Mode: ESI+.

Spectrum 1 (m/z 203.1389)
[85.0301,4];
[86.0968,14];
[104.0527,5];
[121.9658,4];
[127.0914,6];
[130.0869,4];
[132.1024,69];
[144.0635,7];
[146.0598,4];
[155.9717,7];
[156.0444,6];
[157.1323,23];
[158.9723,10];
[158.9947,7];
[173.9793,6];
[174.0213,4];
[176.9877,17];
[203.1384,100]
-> C9H19N2O3+; most likely C9H18N2O3 as [M+H]+. No structure assigned. Retention 1.6 min.
Peak assignments: 86.0968 C5H12N+; 130.0869 C6H12NO2+ loss of C3H7NO; 132.1024 C6H14NO2+ loss of C3H5NO; 203.1384 C9H19N2O3+ precursor
Chance of each structure for C9H18N2O3 [M+H]+: Ala-Leu, CC(C)CC(NC(=O)C(C)N)C(=O)O, p=0.36; Ala-Ile, CCC(C)C(NC(=O)C(C)N)C(=O)O, p=0.34; not listed, p=0.30

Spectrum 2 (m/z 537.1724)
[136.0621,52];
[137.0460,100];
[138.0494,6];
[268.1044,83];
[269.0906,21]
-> Ion formula C20H25N8O10+; adduct and structure open. Retention 1.0 min.
Peak assignments: 136.0621 C5H6N5+; 137.0460 C5H5N4O+; 268.1044 C10H14N5O4+; 269.0906 C11H9N8O+
Chance of each structure for C10H12N4O5 [2M+H]+: Inosine, O=c1nc[nH]c2c1ncn2C1OC(CO)C(O)C1O, p=0.30; not listed, p=0.70

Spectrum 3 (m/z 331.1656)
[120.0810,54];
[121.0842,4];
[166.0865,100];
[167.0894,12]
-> Ion formula C18H23N2O4+; adduct and structure open. Likely class: Carboxylic acids and derivatives. Retention 1.0 min.
Peak assignments: 120.0810 C8H10N+; 166.0865 C9H12NO2+

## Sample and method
Acquired on: maXis
This injection: run type: pooled QC
Study: CalTech murine model autism study
Accession: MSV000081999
